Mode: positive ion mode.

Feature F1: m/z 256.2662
    88.0759 <135> C4H10NO+
    102.0921 <186> C5H12NO+
    135.1192 <48>
    144.1407 <72>
    214.2161 <49> C13H28NO+ (C3H6 lost)
    256.2666 <999> precursor
Best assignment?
C16H34NO+; most likely C16H33NO as [M+H]+. No structure assigned. Estimated probability 0.94. Eluted at 469 s.
Possible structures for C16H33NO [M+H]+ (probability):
  Palmitamide, CCCCCCCCCCCCCCCC(N)=O 0.28
  4-Dodecylmorpholine, CCCCCCCCCCCCN1CCOCC1 0.06
  other 0.66

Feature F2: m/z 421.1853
    305.1693 <65> C16H26NaO4+
    363.1770 <519>
    364.1816 <88>
    418.3003 <38>
    421.1852 <999> precursor
What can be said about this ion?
The ion is C20H30NaO8+. Another ion of the same compound would help confirm this. Estimated probability 0.96. Eluted at 173 s.

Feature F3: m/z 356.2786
    69.0714 <153> C5H9+
    83.0860 <206> C6H11+
    85.0283 <999> C4H5O2+
    93.0708 <59> C7H9+
    95.0850 <69> C7H11+
    97.1011 <458> C7H13+
    105.0337 <332> C7H5O+
    111.0794 <42> C7H11O+
    111.1152 <112> C8H15+
    119.0481 <43> C8H7O+
    121.0289 <68> C7H5O2+
    133.0632 <51> C9H9O+
    133.0961 <45>
    144.1011 <334> C7H14NO2+
    147.0436 <184> C9H7O2+
    149.0588 <441> C9H9O2+
    150.0646 <50>
    162.1082 <49>
    163.0747 <141> C10H11O2+
    163.1097 <63>
    177.1599 <95>
    179.0721 <84> C10H11O3+
    191.0692 <402>
    192.0710 <43>
    195.1715 <41>
    245.0658 <43>
    297.2070 <320> C17H29O4+ (C3H9N lost)
    356.2778 <906> precursor
Identity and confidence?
acylcarnitine; CAR 13:1; C20H37NO4; [M+H]+. Eluted at 341 s.

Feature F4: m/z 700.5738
    252.2684 <109> C17H34N+
    264.2684 <999> C18H34N+
    265.2728 <194>
    282.2793 <129> C18H36NO+
    502.4990 <62> C34H64NO+
    520.5095 <190> C34H66NO2+
    521.5140 <76>
    682.5597 <95> C40H76NO7+ (H2O lost)
Which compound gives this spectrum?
HexCer 18:1;O2/16:0, C40H77NO8, [M+H]+; hexosylceramide by its class-specific fragments. Eluted at 598 s.

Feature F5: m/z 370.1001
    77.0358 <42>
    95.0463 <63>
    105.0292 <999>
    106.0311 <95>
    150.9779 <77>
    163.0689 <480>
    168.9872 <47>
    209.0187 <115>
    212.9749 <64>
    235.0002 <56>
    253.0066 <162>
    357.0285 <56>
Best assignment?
No confident match or formula. Eluted at 397 s.

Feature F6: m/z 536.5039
    236.2391 <72> C16H30N+
    250.2511 <84> C17H32N+
    262.2526 <999> C18H32N+
    263.2579 <173>
    264.2661 <95> C18H34N+
    280.2639 <184> C18H34NO+
    281.2682 <48>
    282.2776 <65> C18H36NO+
    336.8007 <85>
    381.7999 <86>
    408.7864 <46>
    426.8002 <74>
    489.8084 <61>
Annotation?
C34H66NO3+; most likely C34H65NO3 as [M+H]+. No structure assigned. Estimated probability 0.94. Eluted at 623 s.

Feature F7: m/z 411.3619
    81.0709 <137> C6H9+
    93.0701 <27> C7H9+
    95.0852 <57> C7H11+
    97.1019 <29> C7H13+
    105.0330 <31> C7H5O+
    107.0490 <31> C7H7O+
    109.0994 <32> C8H13+
    121.1017 <45> C9H13+
    135.1193 <22>
    147.1189 <47>
    157.1019 <44> C12H13+
    159.1163 <37> C12H15+
    163.1458 <28>
    177.1642 <25> C13H21+
    197.1338 <24> C15H17+
    393.3510 <23> C29H45+ (H2O lost)
    411.3618 <999> precursor
Which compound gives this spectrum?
The ion is C29H47O+. Estimated probability 1.00. Eluted at 642 s.
Possible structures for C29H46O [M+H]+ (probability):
  Stigmasta-3,5-dien-7-one, CCC(CCC(C)C1CCC2C3C(=O)C=C4C=CCCC4(C)C3CCC12C)C(C)C 0.13
  CCC(CCC(C)C1CCC2C3CC(=O)C4=CC=CCC4(C)C3CCC12C)C(C)C 0.04
  Stigmasta-4,6-dien-3-one, CCC(CCC(C)C1CCC2C3C=CC4=CC(=O)CCC4(C)C3CCC12C)C(C)C 0.03
  other 0.80

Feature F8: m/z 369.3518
    81.0696 <167> C6H9+
    83.0857 <101> C6H11+
    91.0541 <76> C7H7+
    93.0696 <160> C7H9+
    95.0851 <320> C7H11+
    97.1019 <64> C7H13+
    105.0704 <246> C8H9+
    107.0849 <204> C8H11+
    109.1009 <453> C8H13+
    119.0852 <247> C9H11+
    121.1002 <160> C9H13+
    123.1157 <131> C9H15+
    133.1008 <305> C10H13+
    135.1171 <457> C10H15+
    136.1199 <54>
    145.1015 <96> C11H13+
    147.1163 <999> C11H15+
    148.1207 <139>
    149.1321 <248> C11H17+
    159.1169 <108> C12H15+
    161.1327 <735> C12H17+
    162.1359 <72>
    163.1478 <87> C12H19+
    173.1328 <65> C13H17+
    175.1474 <303> C13H19+
    187.1482 <78> C14H19+
    189.1630 <107> C14H21+
    201.1626 <121> C15H21+
    203.1789 <70> C15H23+
    215.1797 <194> C16H23+
    217.1947 <68> C16H25+
    229.1942 <79> C17H25+
    243.2105 <124> C18H27+
    259.2420 <70> C19H31+
    273.2572 <62> C20H33+ (C7H12 lost)
    369.3522 <457> precursor
What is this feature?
The ion is C27H45+. Estimated probability 1.00. Eluted at 630 s.

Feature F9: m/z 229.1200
    70.0657 <87> C4H8N+
    72.0816 <304> C4H10N+
    84.0451 <999> C4H6NO+
    86.0975 <216> C5H12N+
    105.0343 <341> C7H5O+
    116.0711 <287> C5H10NO2+
    118.0459 <54>
    118.0871 <177> C5H12NO2+
    138.0923 <134> C8H12NO+ (C2H5NO3 lost)
    149.0608 <276> C9H9O2+ (CH8N2O2 lost)
    155.1196 <41> C8H15N2O+ (C2H2O3 lost)
    183.1146 <226> C9H15N2O2+ (CH2O2 lost)
    217.0752 <59>
What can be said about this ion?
C10H17N2O4+; most likely C10H16N2O4 as [M+H]+. No structure assigned. Estimated probability 0.85. Eluted at 59 s.
Possible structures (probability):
  Pyroglutamylvaline, CC(C)C(NC(=O)C1CCC(=O)N1)C(=O)O as [M+H]+ 0.08
  H-glu-val-oh, CC(C)C(NC(=O)C(N)CCC(=O)O)C(=O)O as [M+H-H2O]+ 0.05
  other 0.87

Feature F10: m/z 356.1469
    70.0663 <99> C4H8N+
    84.0457 <394> C4H6NO+
    102.0543 <200> C4H8NO2+
    105.0338 <98> C7H5O+
    116.0712 <999> C5H10NO2+
    117.0742 <78>
    129.0656 <68> C5H9N2O2+
    157.0836 <52>
    163.0759 <78> C10H11O2+
    167.0818 <349> C8H11N2O2+
    195.0766 <229> C9H11N2O3+
    213.0877 <117> C9H13N2O4+
    227.1023 <118> C10H15N2O4+
    241.0848 <54>
What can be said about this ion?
The ion is C15H22N3O7+. Estimated probability 0.99. Eluted at 46 s.
Possible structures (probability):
  Glu-Glu-Pro, NC(CCC(=O)O)C(=O)NC(CCC(=O)O)C(=O)N1CCCC1C(=O)O as [M+H-H2O]+ 0.19
  O=C(O)CCC(NC(=O)C1CCC(=O)N1)C(=O)N1CCCC1C(=O)O as [M+H]+ (in silico) 0.15
  other 0.66

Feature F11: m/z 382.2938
    69.0703 <95> C5H9+
    81.0698 <60> C6H9+
    85.0281 <666> C4H5O2+
    93.0696 <28> C7H9+
    95.0854 <76> C7H11+
    97.1030 <44> C7H13+
    107.0851 <72> C8H11+
    109.1002 <248> C8H13+
    111.1162 <36> C8H15+
    121.0995 <51> C9H13+
    123.1156 <174> C9H15+
    129.0753 <27>
    133.0994 <34> C10H13+
    135.1160 <55> C10H15+
    137.1329 <34> C10H17+
    139.1118 <52> C9H15O+
    144.1015 <284> C7H14NO2+
    147.1165 <50> C11H15+
    153.1270 <110> C10H17O+
    161.1315 <47> C12H17+
    162.1109 <36> C7H16NO3+
    165.1265 <37> C11H17O+
    171.0627 <34>
    177.1638 <29> C13H21+
    179.1786 <27> C13H23+
    203.1793 <70> C15H23+
    241.1431 <41> C13H21O4+
    253.1406 <27> C14H21O4+
    255.1599 <108> C14H23O4+
    267.1593 <38> C15H23O4+
    323.2227 <29> C19H31O4+ (C3H9N lost)
    382.2935 <999> precursor
Which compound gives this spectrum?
acylcarnitine; CAR 15:2; C22H39NO4; [M+H]+. Eluted at 344 s.

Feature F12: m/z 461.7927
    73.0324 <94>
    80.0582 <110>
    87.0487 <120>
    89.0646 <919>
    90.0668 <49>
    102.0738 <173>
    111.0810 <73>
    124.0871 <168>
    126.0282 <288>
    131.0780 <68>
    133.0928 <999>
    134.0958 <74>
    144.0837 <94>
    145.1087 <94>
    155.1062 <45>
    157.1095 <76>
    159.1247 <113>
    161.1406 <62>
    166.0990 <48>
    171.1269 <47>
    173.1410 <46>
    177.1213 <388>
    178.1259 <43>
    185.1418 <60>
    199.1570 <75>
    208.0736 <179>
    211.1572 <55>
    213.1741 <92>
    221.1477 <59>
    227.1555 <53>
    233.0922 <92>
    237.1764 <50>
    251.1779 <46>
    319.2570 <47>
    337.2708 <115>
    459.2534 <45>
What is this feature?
No annotation. Eluted at 230 s.

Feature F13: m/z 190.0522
    81.0699 <57> C6H9+
    116.0504 <270>
    144.0460 <328> C6H10NOS+ (CH2O2 lost)
    162.0566 <999> C6H12NO2S+ (CO lost)
    163.0594 <99>
    190.0508 <51>
Annotation?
C7H12NO3S+; most likely C7H11NO3S as [M+H]+. No structure assigned. Estimated probability 0.96. Eluted at 77 s.
Possible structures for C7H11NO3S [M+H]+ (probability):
  CC(NC1CCSC1=O)C(=O)O 0.11
  CC1(C)SCC(C(=O)O)N1C=O 0.10
  3-[formyl(methyl)amino]thiolane-3-carboxylic acid, CN(C=O)C1(C(=O)O)CCSC1 0.05
  3-formyl-5,5-dimethyl-1,3-thiazolidine-4-carboxylic acid, CC1(C)SCN(C=O)C1C(=O)O 0.04
  6,6-dimethyl-5-oxothiomorpholine-3-carboxylic acid, CC1(C)SCC(C(=O)O)NC1=O 0.04
  other 0.66

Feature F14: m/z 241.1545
    84.0820 <42> C5H10N+
    85.0122 <7>
    98.0952 <16> C6H12N+
    100.1134 <12> C6H14N+
    105.0313 <12> C2H5N2O3+
    126.0947 <11>
    128.1066 <55> C7H14NO+
    129.1095 <9>
    131.0188 <7>
    144.0997 <25>
    150.0520 <7>
    152.1058 <10> C9H14NO+ (C3H7NO2 lost)
    158.0808 <11> C7H12NO3+ (C5H9N lost)
    168.1053 <16>
    184.9791 <15>
    196.0971 <116> C10H14NO3+ (C2H7N lost)
    197.0966 <12>
    198.1122 <13> C10H16NO3+ (C2H5N lost)
    213.1583 <13> C11H21N2O2+ (CO lost)
    241.1541 <999> precursor
Which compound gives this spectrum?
The ion is C12H21N2O3+. Estimated probability 0.95. Eluted at 21 s.

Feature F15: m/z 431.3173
    95.0853 <56> C7H11+
    105.0704 <55> C8H9+
    107.0861 <72> C8H11+
    109.1021 <42> C8H13+
    119.0857 <66> C9H11+
    121.1012 <62> C9H13+
    131.0859 <40> C10H11+
    133.0650 <999> C9H9O+
    133.1021 <47> C10H13+
    134.0687 <69>
    135.0831 <46>
    143.0865 <52> C11H11+
    145.1005 <119> C11H13+
    146.1061 <54>
    147.1178 <50> C11H15+
    159.1180 <140> C12H15+
    161.1343 <52> C12H17+
    171.1185 <40> C13H15+
    173.1364 <60>
    185.1320 <40> C14H17+
    187.1513 <57>
    199.1460 <51> C15H19+
    213.1653 <43> C16H21+
    215.1808 <69> C16H23+
    227.1815 <96> C17H23+
    241.1977 <77> C18H25+
    254.2021 <58>
    255.2112 <130> C19H27+
    297.1319 <42>
    305.2151 <51>
    367.2956 <85> C26H39O+ (CH2O2 + H2O lost)
    368.3092 <43>
    413.3058 <575> C27H41O3+ (H2O lost)
    414.3106 <200>
    415.3096 <43>
Annotation?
The ion is C27H43O4+. Class: Steroids and steroid derivatives. Estimated probability 1.00. Eluted at 332 s.

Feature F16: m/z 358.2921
    85.0281 <999> C4H5O2+
    105.0322 <334> C7H5O+
    121.0273 <393> C7H5O2+
    122.0299 <40>
    144.1006 <149> C7H14NO2+
    163.0739 <293> C10H11O2+
    179.0688 <247>
    197.1875 <62>
    299.2180 <240>
    358.2913 <438> precursor
Best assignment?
The ion is C20H40NO4+. Estimated probability 0.93. Eluted at 357 s.

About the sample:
Species: Homo sapiens
Mass spectrometer: maXis
Preparation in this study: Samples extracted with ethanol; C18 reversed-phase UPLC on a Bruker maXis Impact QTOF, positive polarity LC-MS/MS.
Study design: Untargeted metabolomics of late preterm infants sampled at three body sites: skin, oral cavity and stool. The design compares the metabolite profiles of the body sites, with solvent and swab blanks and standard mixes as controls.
Clinical group: healthy late preterm infant
Material: feces
Method: C18 RP-UPLC maXis Impact positive mode
Tags: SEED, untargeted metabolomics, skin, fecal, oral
